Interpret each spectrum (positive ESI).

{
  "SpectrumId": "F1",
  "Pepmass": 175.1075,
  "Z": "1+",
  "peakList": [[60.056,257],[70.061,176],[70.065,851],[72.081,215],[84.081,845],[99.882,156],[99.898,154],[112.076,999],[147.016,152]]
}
The ion is C7H15N2O3+. Confidence 0.99. It comes off at 17.8 min. Collision energy 50.
Chance of each structure for C7H14N2O3 [M+H]+: N-epsilon-Formyl-L-lysine, NC(CCCCNC=O)C(=O)O, p=0.19; something else, p=0.81
Peak formulas, by exact mass: m/z 112.076 C6H10NO+ (loss of CH5NO2); m/z 84.081 C5H10N+ (loss of C2H5NO3); m/z 72.081 C4H10N+; m/z 70.065 C4H8N+

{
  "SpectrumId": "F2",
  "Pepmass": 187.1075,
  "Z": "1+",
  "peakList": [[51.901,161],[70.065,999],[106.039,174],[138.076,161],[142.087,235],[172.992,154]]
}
C8H15N2O3+; most likely C8H14N2O3 as [M+H]+. No structure assigned. Class: Carboxylic acids and derivatives. Confidence 0.95. It comes off at 17.8 min. Collision energy 50.
Chance of each structure for C8H14N2O3 [M+H]+: Alanyl-proline, CC(N)C(=O)N1CCCC1C(=O)O, p=0.18; something else, p=0.82
Peak formulas, by exact mass: m/z 142.087 C7H12NO2+ (loss of CH3NO); m/z 70.065 C4H8N+

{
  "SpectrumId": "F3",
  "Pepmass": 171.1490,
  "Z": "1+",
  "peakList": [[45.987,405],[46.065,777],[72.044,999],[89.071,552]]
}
C9H19N2O+; most likely C9H18N2O as [M+H]+. No structure assigned. Class: Organic carbonic acids and derivatives. Confidence 0.91. It comes off at 17.8 min. Collision energy 50.
Chance of each structure for C9H18N2O [M+H]+: 3-Cyclohexyl-1,1-dimethylurea, CN(C)C(=O)NC1CCCCC1, p=0.16; something else, p=0.84
Peak formulas, by exact mass: m/z 89.071 C3H9N2O+ (loss of C6H10); m/z 72.044 C3H6NO+ (loss of C6H13N); m/z 46.065 C2H8N+

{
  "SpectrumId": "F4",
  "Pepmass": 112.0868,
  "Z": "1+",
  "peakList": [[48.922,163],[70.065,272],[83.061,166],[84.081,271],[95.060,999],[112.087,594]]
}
C5H10N3+; most likely C5H9N3 as [M+H]+. No structure assigned. Confidence 0.83. It comes off at 17.8 min. Collision energy 50.
Chance of each structure for C5H9N3 [M+H]+: Histamine, NCCc1c[nH]cn1, p=0.37; Betazole, NCCc1ccn[nH]1, p=0.03; something else, p=0.60
Peak formulas, by exact mass: m/z 112.087 precursor; m/z 95.060 C5H7N2+ (loss of NH3); m/z 83.061 C4H7N2+ (loss of CH3N); m/z 70.065 C4H8N+ (loss of CH2N2)

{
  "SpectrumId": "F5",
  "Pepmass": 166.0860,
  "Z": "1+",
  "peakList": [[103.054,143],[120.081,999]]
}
[M+H]+, C9H11NO2, NC(Cc1ccccc1)C(=O)O, Phenylalanine [level 2]. Class: Organic acids and derivatives > Carboxylic acids and derivatives. It comes off at 17.8 min. Collision energy 50.
Peak formulas, by exact mass: m/z 120.081 C8H10N+ (loss of CH2O2); m/z 103.054 C8H7+ (loss of CH5NO2)

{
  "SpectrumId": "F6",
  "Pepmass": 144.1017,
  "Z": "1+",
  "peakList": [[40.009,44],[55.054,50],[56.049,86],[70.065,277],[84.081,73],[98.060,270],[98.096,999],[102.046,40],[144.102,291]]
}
The ion is C7H14NO2+. Confidence 1.00. It comes off at 17.8 min. Collision energy 50.
Peak formulas, by exact mass: m/z 144.102 precursor; m/z 98.096 C6H12N+ (loss of CH2O2); m/z 98.060 C5H8NO+ (loss of C2H6O); m/z 84.081 C5H10N+ (loss of C2H4O2); m/z 70.065 C4H8N+ (loss of C3H6O2); m/z 56.049 C3H6N+ (loss of C4H8O2); m/z 55.054 C4H7+ (loss of C3H7NO2)

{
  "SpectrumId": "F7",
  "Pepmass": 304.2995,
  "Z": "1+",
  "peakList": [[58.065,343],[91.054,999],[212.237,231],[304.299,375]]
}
The ion is C21H38N+. Class: Benzene and substituted derivatives. Confidence 1.00. It comes off at 17.8 min. Collision energy 50.
Peak formulas, by exact mass: m/z 304.299 precursor; m/z 212.237 C14H30N+ (loss of C7H8); m/z 91.054 C7H7+; m/z 58.065 C3H8N+

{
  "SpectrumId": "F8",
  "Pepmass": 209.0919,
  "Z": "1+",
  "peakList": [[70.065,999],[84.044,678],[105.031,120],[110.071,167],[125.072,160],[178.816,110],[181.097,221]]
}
The ion is C10H13N2O3+. Class: Carboxylic acids and derivatives. Confidence 1.00. It comes off at 17.8 min. Collision energy 50.
Chance of each structure: 1,7-diazatricyclo[7.3.0.03,7]dodecane-2,6,8-trione, O=C1C2CCC(=O)N2C(=O)C2CCCN12 as [M+H]+, p=0.21; Cyclo(Pro-Glu), O=C(O)CCC1NC(=O)C2CCCN2C1=O as [M+H-H2O]+, p=0.10; PyroGlu-Pro, O=C1CCC(C(=O)N2CCCC2C(=O)O)N1 as [M+H-H2O]+, p=0.06; something else, p=0.63
Peak formulas, by exact mass: m/z 181.097 C9H13N2O2+ (loss of CO); m/z 125.072 C6H9N2O+ (loss of C4H4O2); m/z 84.044 C4H6NO+; m/z 70.065 C4H8N+

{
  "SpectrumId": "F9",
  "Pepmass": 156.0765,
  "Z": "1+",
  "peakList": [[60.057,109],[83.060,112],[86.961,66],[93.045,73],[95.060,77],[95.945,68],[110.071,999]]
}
The ion is C6H10N3O2+. Class: Carboxylic acids and derivatives. Confidence 1.00. It comes off at 17.8 min. Collision energy 50.
Peak formulas, by exact mass: m/z 110.071 C5H8N3+ (loss of CH2O2); m/z 95.060 C5H7N2+ (loss of CH3NO2); m/z 93.045 C5H5N2+ (loss of CH5NO2); m/z 83.060 C4H7N2+ (loss of C2H3NO2)

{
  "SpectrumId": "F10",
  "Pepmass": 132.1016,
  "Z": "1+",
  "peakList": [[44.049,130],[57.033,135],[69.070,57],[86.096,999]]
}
C6H13NO2, [M+H]+: Leucine or an isomer (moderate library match). CC(C)CC(N)C(=O)O Ambiguous: Norleucine (CCCCC(N)C(=O)O) fits too. Compound class: Organic acids and derivatives / Carboxylic acids and derivatives. It comes off at 17.8 min. Collision energy 50.
Peak formulas, by exact mass: m/z 86.096 C5H12N+ (loss of CH2O2); m/z 69.070 C5H9+ (loss of CH5NO2); m/z 44.049 C2H6N+ (loss of C4H8O2)

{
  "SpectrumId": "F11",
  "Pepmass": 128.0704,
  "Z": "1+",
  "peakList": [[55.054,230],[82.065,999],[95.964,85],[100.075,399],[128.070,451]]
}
The ion is C6H10NO2+. Confidence 1.00. It comes off at 17.8 min. Collision energy 50.
Chance of each structure: O=C(O)C1=NCCCC1 as [M+H]+, p=0.31; Isoguvacine, O=C(O)C1=CCNCC1 as [M+H]+, p=0.07; O=C(O)C1CCC(O)CN1 as [M+H-H2O]+, p=0.04; 4-Methylene-proline, C=C1CNC(C(=O)O)C1 as [M+H]+, p=0.04; something else, p=0.54
Peak formulas, by exact mass: m/z 128.070 precursor; m/z 100.075 C5H10NO+ (loss of CO); m/z 82.065 C5H8N+ (loss of CH2O2); m/z 55.054 C4H7+ (loss of C2H3NO2)

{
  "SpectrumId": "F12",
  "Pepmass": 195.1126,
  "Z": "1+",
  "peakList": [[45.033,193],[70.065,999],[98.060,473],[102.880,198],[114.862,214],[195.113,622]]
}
C10H15N2O2+; most likely C10H14N2O2 as [M+H]+. No structure assigned. Confidence 0.91. It comes off at 17.8 min. Collision energy 50.
Chance of each structure for C10H14N2O2 [M+H]+: O=C1C2CCCN2C(=O)C2CCCN12, p=0.26; CC1=CCN(N2CCC(C)C2=O)C1=O (in silico), p=0.03; something else, p=0.71
Peak formulas, by exact mass: m/z 195.113 precursor; m/z 98.060 C5H8NO+ (loss of C5H7NO); m/z 70.065 C4H8N+; m/z 45.033 C2H5O+

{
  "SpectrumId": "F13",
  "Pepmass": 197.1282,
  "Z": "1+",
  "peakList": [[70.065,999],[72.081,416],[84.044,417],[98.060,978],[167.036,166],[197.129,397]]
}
The ion is C10H17N2O2+. May be an in-source fragment. Confidence 0.99. It comes off at 17.8 min. Collision energy 50.
Peak formulas, by exact mass: m/z 197.129 precursor; m/z 98.060 C5H8NO+ (loss of C5H9NO); m/z 84.044 C4H6NO+; m/z 72.081 C4H10N+; m/z 70.065 C4H8N+

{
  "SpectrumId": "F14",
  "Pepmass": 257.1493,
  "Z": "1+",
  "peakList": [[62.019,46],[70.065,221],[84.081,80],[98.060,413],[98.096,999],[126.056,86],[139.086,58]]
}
C12H21N2O4+; most likely C12H20N2O4 as [M+H]+. No structure assigned. Class: Carboxylic acids and derivatives. Confidence 0.76. It comes off at 17.9 min. Collision energy 50.
Chance of each structure for C12H20N2O4 [M+H]+: CCC(C)C(NC(=O)CN1CCCC1=O)C(=O)O, p=0.10; CC(C)CC(NC(=O)C1CCCN1C=O)C(=O)O (in silico), p=0.06; CCC(C)C(NC(=O)C1CCCN1C=O)C(=O)O (in silico), p=0.05; CC(C)CC(NC(=O)CN1CCCC1=O)C(=O)O, p=0.03; something else, p=0.76
Peak formulas, by exact mass: m/z 139.086 C7H11N2O+; m/z 126.056 C6H8NO2+; m/z 98.096 C6H12N+; m/z 98.060 C5H8NO+; m/z 84.081 C5H10N+; m/z 70.065 C4H8N+

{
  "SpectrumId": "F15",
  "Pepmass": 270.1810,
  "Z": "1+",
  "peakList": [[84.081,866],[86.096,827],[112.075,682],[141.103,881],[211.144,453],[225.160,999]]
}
The ion is C13H24N3O3+. Class: Carboxylic acids and derivatives. Confidence 0.94. It comes off at 17.9 min. Collision energy 50.
Peak formulas, by exact mass: m/z 225.160 C12H21N2O2+ (loss of CH3NO); m/z 211.144 C11H19N2O2+ (loss of C2H5NO); m/z 141.103 C7H13N2O+; m/z 112.075 C6H10NO+; m/z 86.096 C5H12N+; m/z 84.081 C5H10N+

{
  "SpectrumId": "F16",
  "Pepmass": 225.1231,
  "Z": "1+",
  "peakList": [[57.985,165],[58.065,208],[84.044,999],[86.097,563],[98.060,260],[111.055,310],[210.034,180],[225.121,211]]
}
The ion is C11H17N2O3+. Confidence 0.99. It comes off at 17.9 min. Collision energy 50.
Peak formulas, by exact mass: m/z 225.121 precursor; m/z 111.055 C5H7N2O+; m/z 98.060 C5H8NO+; m/z 86.097 C5H12N+; m/z 84.044 C4H6NO+; m/z 58.065 C3H8N+

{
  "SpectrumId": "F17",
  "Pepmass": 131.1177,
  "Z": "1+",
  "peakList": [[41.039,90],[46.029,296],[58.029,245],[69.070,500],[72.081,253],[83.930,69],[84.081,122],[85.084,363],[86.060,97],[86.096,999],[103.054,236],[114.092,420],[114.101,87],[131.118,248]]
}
C6H15N2O+; most likely C6H14N2O as [M+H]+. No structure assigned. Confidence 0.96. It comes off at 17.9 min. Collision energy 50.
Chance of each structure for C6H14N2O [M+H]+: N-(5-aminopentyl)formamide, NCCCCCNC=O, p=0.45; something else, p=0.55
Peak formulas, by exact mass: m/z 131.118 precursor; m/z 114.092 C6H12NO+ (loss of NH3); m/z 86.096 C5H12N+ (loss of CH3NO); m/z 86.060 C4H8NO+ (loss of C2H7N); m/z 84.081 C5H10N+ (loss of CH5NO); m/z 72.081 C4H10N+ (loss of C2H5NO); m/z 69.070 C5H9+ (loss of CH6N2O); m/z 58.029 C2H4NO+ (loss of C4H11N); m/z 46.029 CH4NO+ (loss of C5H11N); m/z 41.039 C3H5+ (loss of C3H10N2O)

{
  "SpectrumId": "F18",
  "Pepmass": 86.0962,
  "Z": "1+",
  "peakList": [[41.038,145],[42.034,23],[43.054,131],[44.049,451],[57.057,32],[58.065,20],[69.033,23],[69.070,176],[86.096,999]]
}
The ion is C5H12N+. May be an in-source fragment. Confidence 1.00. It comes off at 17.8 min. Collision energy 50.
Peak formulas, by exact mass: m/z 86.096 precursor; m/z 69.070 C5H9+ (loss of NH3); m/z 58.065 C3H8N+ (loss of C2H4); m/z 44.049 C2H6N+ (loss of C3H6); m/z 43.054 C3H7+ (loss of C2H5N); m/z 42.034 C2H4N+ (loss of C3H8); m/z 41.038 C3H5+ (loss of C2H7N)

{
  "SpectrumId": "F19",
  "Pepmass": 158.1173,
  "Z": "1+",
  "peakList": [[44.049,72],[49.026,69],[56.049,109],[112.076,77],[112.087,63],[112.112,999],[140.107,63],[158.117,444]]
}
C8H16NO2+; most likely C8H15NO2 as [M+H]+. No structure assigned. Class: Carboxylic acids and derivatives. Confidence 0.81. It comes off at 17.9 min. Collision energy 50.
Chance of each structure for C8H15NO2 [M+H]+: 2-(ethenylamino)-4-methylpentanoic acid, C=CNC(CC(C)C)C(=O)O, p=0.18; 2-methyl-4-(2-methylpropyl)-1,3-oxazolidin-5-one, CC(C)CC1NC(C)OC1=O, p=0.09; 2-(pentylideneamino)propanoic acid, CCCCC=NC(C)C(=O)O, p=0.06; C=CNC(C(=O)O)C(C)CC (in silico), p=0.05; something else, p=0.62
Peak formulas, by exact mass: m/z 158.117 precursor; m/z 140.107 C8H14NO+ (loss of H2O); m/z 112.112 C7H14N+ (loss of CH2O2); m/z 112.076 C6H10NO+ (loss of C2H6O); m/z 56.049 C3H6N+; m/z 44.049 C2H6N+

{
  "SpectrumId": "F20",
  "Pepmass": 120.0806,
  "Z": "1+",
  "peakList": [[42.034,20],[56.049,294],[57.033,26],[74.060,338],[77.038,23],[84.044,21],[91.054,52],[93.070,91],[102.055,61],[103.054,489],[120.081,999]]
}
The ion is C8H10N+. May be an in-source fragment. Confidence 1.00. It comes off at 17.8 min. Collision energy 50.
Peak formulas, by exact mass: m/z 120.081 precursor; m/z 103.054 C8H7+ (loss of NH3); m/z 93.070 C7H9+ (loss of HCN); m/z 91.054 C7H7+ (loss of CH3N); m/z 77.038 C6H5+ (loss of C2H5N); m/z 56.049 C3H6N+ (loss of C5H4); m/z 42.034 C2H4N+ (loss of C6H6)

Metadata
Organism: Escherichia coli
MS platform: Thermo Orbitrap Exploris 240
Sample: material: culture supernatant; strain: clinical isolate; dose: 4x MIC; time: 4 h
Project: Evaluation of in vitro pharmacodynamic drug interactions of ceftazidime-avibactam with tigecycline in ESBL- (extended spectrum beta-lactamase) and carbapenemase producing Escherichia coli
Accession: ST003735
